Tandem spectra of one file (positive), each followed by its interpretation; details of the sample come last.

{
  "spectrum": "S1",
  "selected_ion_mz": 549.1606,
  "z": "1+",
  "peak_list": {"295.059": [25, "C17H11O5+"], "307.059": [39, "C18H11O5+"], "321.075": [17, "C19H13O5+"], "325.070": [29, "C18H13O6+"], "337.070": [65, "C19H13O6+"], "338.074": 18, "349.071": 38, "351.086": [15, "C20H15O6+"], "363.086": 19, "375.086": 28, "377.019": 19, "379.081": 69, "380.085": 21, "387.086": [37, "C23H15O6+"], "391.081": 32, "393.096": 17, "405.097": [62, "C23H17O7+"], "406.100": 19, "409.092": 33, "423.107": [49, "C23H19O8+"], "427.102": [30, "C22H19O9+"], "429.097": [21, "C25H17O7+"], "433.091": [31, "C24H17O8+"], "445.113": [15, "C22H21O10+"], "447.109": [18, "C25H19O8+"], "451.102": [28, "C24H19O9+"], "459.107": [38, "C26H19O8+"], "460.112": 14, "469.113": [38, "C24H21O10+"], "477.118": [40, "C26H21O9+"], "478.122": 16, "495.128": [100, "C26H23O10+"], "496.132": 36, "513.139": [63, "C26H25O11+"], "514.142": 24, "531.149": [14, "C26H27O12+"]}
}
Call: Ion C26H29O13+, likely [M+H]+ of C26H28O13; structure open. Class: Flavonoids. (p = 0.99). tR 2.6 min.
Candidates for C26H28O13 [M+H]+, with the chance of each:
  CC1OC(c2c(O)c(C3OCC(O)C(O)C3O)c3oc(-c4ccc(O)cc4)cc(=O)c3c2O)C(O)C(O)C1O (in silico) 0.08
  CC1OC(c2c(O)c(C3OCC(O)C(O)C3O)c(O)c3c(=O)cc(-c4ccc(O)cc4)oc23)C(O)C(O)C1O (in silico) 0.04
  none of these 0.88

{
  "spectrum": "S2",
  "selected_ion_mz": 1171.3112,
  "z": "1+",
  "peak_list": {"85.029": [19, "C4H5O2+"], "129.055": [5, "C6H9O3+"], "287.054": [12, "C15H11O6+"], "299.054": [68, "C16H11O6+"], "300.058": 12, "311.054": [8, "C17H11O6+"], "313.069": 6, "315.050": [4, "C16H11O7+"], "323.054": [7, "C18H11O6+"], "325.069": [9, "C18H13O6+"], "327.050": [7, "C17H11O7+"], "329.065": [18, "C17H13O7+"], "330.068": 4, "339.049": [5, "C18H11O7+"], "339.087": [18, "C19H15O6+"], "340.090": 3, "341.064": 3, "349.071": 2, "351.049": 4, "353.065": [10, "C19H13O7+"], "367.081": [28, "C20H15O7+"], "368.084": 7, "369.060": [9, "C19H13O8+"], "377.066": 3, "385.091": [6, "C20H17O8+"], "395.076": [81, "C21H15O8+"], "396.080": 18, "413.087": [100, "C21H17O9+"], "414.090": 22, "415.091": 3, "431.097": [97, "C21H19O10+"], "432.101": 23, "433.104": 3, "449.108": [69, "C21H21O11+"], "450.111": 16, "577.156": 2}
}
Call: Ion formula C54H59O29+; adduct and structure open. This ion alone may not settle the call. (p = 0.95). tR 2.8 min.

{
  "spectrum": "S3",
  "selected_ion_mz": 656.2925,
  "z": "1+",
  "peak_list": {"85.029": [10, "C4H5O2+"], "93.070": [4, "C7H9+"], "97.029": 3, "109.030": 3, "121.065": [10, "C8H9O+"], "127.039": [5, "C6H7O3+"], "145.050": 4, "149.060": [37, "C9H9O2+"], "150.066": 3, "177.055": [7, "C10H9O3+"], "178.064": 2, "181.086": [53, "C10H13O3+"], "182.090": 6, "191.071": 4, "193.086": [10, "C11H13O3+"], "209.081": [100, "C11H13O4+"], "210.084": 12, "371.135": [6, "C17H23O9+"], "447.356": 3}
}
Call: Ion C31H46NO14+, likely [M+NH4]+ of C31H42O14; structure open. (p = 0.99). tR 2.5 min.

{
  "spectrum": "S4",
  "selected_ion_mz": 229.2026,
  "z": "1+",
  "peak_list": {"84.081": 4, "85.028": 2, "97.028": 3, "109.028": 3, "112.112": [14, "C7H14N+"], "113.071": [21, "C5H9N2O+"], "127.039": 2, "129.139": [6, "C7H17N2+"], "155.118": [100, "C8H15N2O+"], "156.122": 9, "165.042": 3, "166.050": 4, "172.144": 3, "194.045": 2, "212.176": [20, "C11H22N3O+"], "213.179": 3, "217.031": 3, "229.202": [97, "precursor"]}
}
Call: Ion formula C11H25N4O+; adduct and structure open. (p = 0.97). tR 2.2 min.

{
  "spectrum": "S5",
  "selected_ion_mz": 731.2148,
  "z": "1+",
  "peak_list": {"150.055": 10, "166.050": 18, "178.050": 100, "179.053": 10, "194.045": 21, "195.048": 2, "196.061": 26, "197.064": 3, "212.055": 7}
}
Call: No annotation. tR 2.0 min.

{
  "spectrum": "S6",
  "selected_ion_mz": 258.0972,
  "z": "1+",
  "peak_list": {"75.044": [15, "C3H7O2+"], "95.049": [6, "C6H7O+"], "110.060": [9, "C6H8NO+"], "113.060": [19, "C6H9O2+"], "122.060": [6, "C7H8NO+"], "123.044": [8, "C7H7O2+"], "125.060": 4, "138.055": [30, "C7H8NO2+"], "139.058": 3, "146.045": [7, "C5H8NO4+"], "147.046": 2, "151.026": 4, "166.050": [100, "C8H8NO3+"], "167.054": 10, "170.060": 4, "170.081": 3, "171.068": 2, "185.081": 3, "194.047": 2, "198.076": 3, "226.071": [8, "C10H12NO5+"]}
}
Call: Ion C11H16NO6+, likely [M+H]+ of C11H15NO6; structure open. Class: Carboxylic acids and derivatives. (p = 0.95). tR 1.6 min.

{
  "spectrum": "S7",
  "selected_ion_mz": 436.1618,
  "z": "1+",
  "peak_list": {"85.028": [60, "C4H5O2+"], "97.028": [11, "C5H5O2+"], "109.028": [11, "C6H5O2+"], "110.060": [4, "C6H8NO+"], "111.008": [9, "C5H3O3+"], "118.086": [39, "C5H12NO2+"], "119.073": 9, "123.044": [8, "C7H7O2+"], "127.039": [18, "C6H7O3+"], "138.055": [16, "C7H8NO2+"], "145.029": 4, "145.049": [5, "C6H9O4+"], "147.044": [37, "C9H7O2+"], "148.049": 9, "163.039": [37, "C9H7O3+"], "163.075": [8, "C10H11O2+"], "166.050": [18, "C8H8NO3+"], "189.057": 8, "211.075": [30, "C14H11O2+"], "212.079": 5, "215.070": [100, "C13H11O3+"], "216.074": 16, "228.102": [51, "C14H14NO2+"], "229.106": 8, "255.069": 6, "257.081": [100, "C15H13O4+"], "258.084": 20, "273.033": 5, "273.075": [49, "C15H13O5+"], "274.082": 28, "274.111": 74, "275.109": 16, "316.118": [5, "C17H18NO5+"], "390.155": [6, "C20H24NO7+"], "419.133": [13, "C21H23O9+"], "420.137": 4}
}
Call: Ion C21H26NO9+, likely [M+H]+ of C21H25NO9; structure open. (p = 0.93). tR 1.7 min.
Candidates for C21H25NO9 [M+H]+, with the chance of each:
  NC(Cc1ccc(Oc2ccc(OC3OC(CO)C(O)C(O)C3O)cc2)cc1)C(=O)O (in silico) 0.15
  none of these 0.85

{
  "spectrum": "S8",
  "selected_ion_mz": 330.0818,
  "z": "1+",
  "peak_list": {"85.029": [11, "C4H5O2+"], "86.096": 3, "97.028": [5, "C5H5O2+"], "111.045": 2, "125.060": 4, "127.039": 3, "132.045": 2, "168.029": [100, "C7H6NO4+"], "169.035": 10, "169.052": 9, "210.040": 4, "330.083": [2, "precursor"]}
}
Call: Ion formula probably C13H16NO9+. (p = 0.65). tR 1.0 min.

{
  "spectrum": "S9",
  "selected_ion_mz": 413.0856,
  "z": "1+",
  "peak_list": {"89.060": 5, "287.054": [23, "C15H11O6+"], "288.063": 4, "297.080": 4, "299.054": [100, "C16H11O6+"], "300.058": 21, "311.054": [11, "C17H11O6+"], "313.069": [14, "C17H13O6+"], "314.078": 3, "323.055": [22, "C18H11O6+"], "324.060": 7, "325.070": [18, "C18H13O6+"], "326.079": 5, "327.055": 6, "327.091": 3, "329.065": [19, "C17H13O7+"], "330.073": 4, "339.055": 18, "339.092": 18, "340.058": 5, "340.096": 4, "349.072": [8, "C20H13O6+"], "351.055": 4, "353.066": [16, "C19H13O7+"], "354.069": 5, "367.082": [28, "C20H15O7+"], "368.084": 7, "369.067": 4, "377.073": 7, "385.092": [5, "C20H17O8+"], "395.029": 4, "395.076": [84, "C21H15O8+"], "395.237": 4, "396.079": 21, "397.089": 4, "413.086": [39, "precursor"]}
}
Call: Ion formula C21H17O9+; adduct and structure open. (p = 0.99). tR 2.8 min.

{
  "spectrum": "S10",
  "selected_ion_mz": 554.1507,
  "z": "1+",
  "peak_list": {"81.034": [19, "C5H5O+"], "85.029": [76, "C4H5O2+"], "87.009": [14, "C3H3O3+"], "97.028": [39, "C5H5O2+"], "99.044": [18, "C5H7O2+"], "105.018": [24, "C3H5O4+"], "109.030": 36, "111.046": 5, "123.044": [21, "C7H7O2+"], "127.039": [73, "C6H7O3+"], "129.019": 5, "135.044": [19, "C8H7O2+"], "137.023": [30, "C7H5O3+"], "139.039": [100, "C7H7O3+"], "140.043": 8, "145.050": [24, "C6H9O4+"], "151.041": 21, "159.029": [23, "C6H7O5+"], "163.039": [28, "C9H7O3+"], "177.057": [11, "C13H7N+•"], "181.051": 9, "212.107": [13, "C14H14NO+"], "216.980": 7, "229.154": 25, "231.052": 10, "249.982": [5, "C6H4NO10+"], "265.979": [14, "C6H4NO11+"], "271.065": [10, "C8H15O10+"], "287.054": [36, "C15H11O6+"], "289.070": [83, "C15H13O6+"], "290.079": [15, "C15H14O6+•"], "301.075": 5, "313.071": [19, "C17H13O6+"], "331.087": [22, "C10H19O12+"], "355.088": [10, "C12H19O12+"], "447.352": 6}
}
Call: Ion formula C24H28NO14+; adduct and structure open. (p = 1.00). tR 2.3 min.

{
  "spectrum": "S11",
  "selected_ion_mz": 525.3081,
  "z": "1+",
  "peak_list": {"84.081": [11, "C5H10N+"], "98.096": [20, "C6H12N+"], "100.076": [12, "C5H10NO+"], "110.096": 2, "112.112": [7, "C7H14N+"], "119.049": [5, "C8H7O+"], "120.057": 4, "129.139": [5, "C7H17N2+"], "147.076": 3, "155.118": [21, "C8H15N2O+"], "169.134": [6, "C9H17N2O+"], "212.176": 3, "214.191": [11, "C11H24N3O+"], "225.091": 2, "229.202": [9, "C11H25N4O+"], "238.155": 3, "244.129": [8, "C10H18N3O4+"], "251.070": [21, "C16H11O3+"], "252.074": 4, "253.086": 3, "254.186": 3, "265.086": [25, "C17H13O3+"], "266.089": 5, "322.143": [7, "C20H20NO3+"], "323.146": 2, "348.123": 4, "419.196": 4, "450.239": 4, "464.256": [4, "C27H34N3O4+"], "475.271": 3, "476.255": [7, "C28H34N3O4+"], "477.258": 3, "493.281": [100, "C28H37N4O4+"], "494.284": 40, "495.287": 5, "525.307": [22, "precursor"]}
}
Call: Ion C29H41N4O5+, likely [M+H]+ of C29H40N4O5; structure open. (p = 0.95). tR 1.9 min.

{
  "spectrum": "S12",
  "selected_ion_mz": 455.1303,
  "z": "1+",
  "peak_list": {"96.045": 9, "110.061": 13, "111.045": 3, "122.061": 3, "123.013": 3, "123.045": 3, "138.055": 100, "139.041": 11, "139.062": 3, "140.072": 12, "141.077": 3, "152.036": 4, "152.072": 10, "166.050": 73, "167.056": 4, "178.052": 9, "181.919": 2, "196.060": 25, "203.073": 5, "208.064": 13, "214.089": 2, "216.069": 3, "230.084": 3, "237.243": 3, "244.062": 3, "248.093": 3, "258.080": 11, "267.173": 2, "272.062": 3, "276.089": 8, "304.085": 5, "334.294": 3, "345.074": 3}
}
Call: No confident match or formula. tR 1.3 min.

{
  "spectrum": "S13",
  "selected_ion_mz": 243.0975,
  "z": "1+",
  "peak_list": {"95.049": 2, "110.060": [13, "C6H8NO+"], "122.060": [5, "C7H8NO+"], "123.044": 3, "138.055": [46, "C7H8NO2+"], "139.058": 4, "165.042": 2, "166.050": [100, "C8H8NO3+"], "167.053": 10, "189.036": 3, "194.045": [9, "C9H8NO4+"], "198.007": 5, "226.071": [5, "C10H12NO5+"]}
}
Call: Ion C10H15N2O5+, likely [M+NH4]+ of C10H11NO5; structure open. (p = 0.98). tR 1.9 min.
Candidates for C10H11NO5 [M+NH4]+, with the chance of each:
  HDMBOA, COc1ccc2c(c1)OC(O)C(=O)N2OC 0.19
  COC(=O)C(=O)Nc1cc(OC)ccc1O (in silico) 0.03
  none of these 0.78

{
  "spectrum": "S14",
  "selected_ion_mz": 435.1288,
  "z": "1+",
  "peak_list": {"111.008": [14, "C5H3O3+"], "123.044": [14, "C7H7O2+"], "127.039": [5, "C6H7O3+"], "147.044": [55, "C9H7O2+"], "148.047": 7, "163.039": 2, "163.075": [16, "C10H11O2+"], "164.079": 2, "189.055": [15, "C11H9O3+"], "227.071": 3, "255.065": [11, "C15H11O4+"], "256.068": 3, "272.063": 2, "273.075": [100, "C15H13O5+"], "274.079": 19}
}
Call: Ion C21H23O10+, likely [M+H]+ of C21H22O10; structure open. (p = 0.86). tR 1.9 min.

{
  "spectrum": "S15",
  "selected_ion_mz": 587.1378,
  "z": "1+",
  "peak_list": {"86.097": 4, "147.046": 9, "151.040": 3, "175.041": 9, "177.056": 4, "181.052": 3, "205.051": 8, "207.068": 15, "217.049": [4, "C12H9O4+"], "250.083": 6, "251.093": [4, "C13H15O5+"], "303.053": 7, "331.086": 3, "361.096": [9, "C11H21O13+"], "377.025": [11, "C18H10NaO8+"], "423.076": 11, "427.136": 20, "441.088": 8, "461.092": 4, "465.087": 3, "479.103": 4, "483.100": 3, "491.102": 3, "495.098": 10, "497.112": 4, "509.108": 17, "510.116": 3, "513.112": 10, "533.105": 13, "534.118": 9, "551.117": 29, "552.121": 13, "569.127": [86, "C26H26NaO13+"], "570.131": 34, "571.141": 4, "587.137": [100, "precursor"]}
}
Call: Ion C26H28NaO14+, likely [M+Na]+ of C26H28O14; structure open. (p = 0.93). tR 2.5 min.

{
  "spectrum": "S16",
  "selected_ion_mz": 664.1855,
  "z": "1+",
  "peak_list": {"85.029": [16, "C4H5O2+"], "128.071": [6, "C6H10NO2+"], "156.066": [8, "C7H10NO3+"], "160.060": [23, "C6H10NO4+"], "232.082": [7, "C9H14NO6+"], "287.054": [21, "C15H11O6+"], "299.054": [91, "C16H11O6+"], "300.058": 19, "311.055": [7, "C17H11O6+"], "313.075": [13, "C10H17O11+"], "323.055": [5, "C18H11O6+"], "327.050": [39, "C17H11O7+"], "328.053": 10, "329.065": [47, "C17H13O7+"], "330.069": 8, "339.050": [49, "C18H11O7+"], "340.053": 12, "341.066": [24, "C18H13O7+"], "342.069": 6, "345.061": [9, "C17H13O8+"], "359.076": [20, "C18H15O8+"], "367.082": [6, "C20H15O7+"], "395.075": [8, "C21H15O8+"], "413.087": [5, "C21H17O9+"], "420.108": [7, "C23H18NO7+"], "438.131": 8, "440.096": [9, "C22H18NO9+"], "456.100": [4, "C15H22NO15+"], "464.096": [13, "C21H20O12+•"], "482.108": [100, "C24H20NO10+"], "483.111": 31, "484.112": 6, "500.118": [16, "C24H22NO11+"], "501.118": [5, "C28H21O9+"], "518.129": [52, "C24H24NO12+"], "519.132": 17}
}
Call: Ion C30H34NO16+, likely [M+H]+ of C30H33NO16; structure open. (p = 0.96). tR 2.7 min.

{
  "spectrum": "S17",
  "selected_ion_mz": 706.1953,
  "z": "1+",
  "peak_list": {"84.045": 8, "85.029": 14, "105.071": [8, "C5H10FO+"], "133.065": [14, "C9H9O+"], "140.070": 27, "149.062": [10, "C6H10FO3+"], "152.071": [25, "C8H10NO2+"], "161.060": [82, "C10H9O2+"], "177.055": 16, "181.089": 8, "183.067": 10, "186.078": 9, "191.072": [8, "C8H12FO4+"], "193.086": 82, "204.090": 12, "209.081": 29, "216.087": 100, "217.093": 8, "299.055": 44, "311.060": 10, "313.039": 10, "315.050": 16, "327.050": 25, "329.066": 35, "331.033": [13, "C6H13F2O13+"], "339.092": 11, "367.085": 8, "395.075": 28, "413.087": 69, "414.090": 18, "427.047": 14, "444.092": 24, "445.066": 19, "498.103": 24, "525.024": 9, "543.036": 12}
}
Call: Precursor ion composition C30H35F3NO15+; no structure assigned. tR 2.7 min.

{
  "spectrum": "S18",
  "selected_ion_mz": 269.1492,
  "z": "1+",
  "peak_list": {"76.022": 7, "81.071": 3, "84.960": 2, "85.029": 2, "89.108": 2, "121.077": 3, "136.063": 4, "147.045": 2, "148.030": 2, "148.041": 9, "151.019": 2, "181.050": [100, "C9H9O4+"], "182.056": 11, "183.115": 2, "225.070": 19, "228.916": 2, "229.120": 2, "246.039": 3, "252.123": [21, "C13H18NO4+"], "253.131": 3, "269.149": [39, "precursor"]}
}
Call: Ion C13H21N2O4+, likely [M+H]+ of C13H20N2O4; structure open. Class: Benzene and substituted derivatives. (p = 0.94). tR 0.9 min.
Candidates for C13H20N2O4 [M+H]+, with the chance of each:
  COc1cc(C(=O)NCCCCN)cc(OC)c1O (in silico) 0.21
  none of these 0.79

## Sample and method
Organism or sample type: Zea mays with Bacillus subtilis
Instrument: Q-Exactive
Preparation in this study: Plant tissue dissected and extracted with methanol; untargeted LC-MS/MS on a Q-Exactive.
Material: corn plant tissue
Extract: methanol
Treatment: Bacillus subtilis inoculation
Dataset: Corn-Bacillus Interaction V
Keywords: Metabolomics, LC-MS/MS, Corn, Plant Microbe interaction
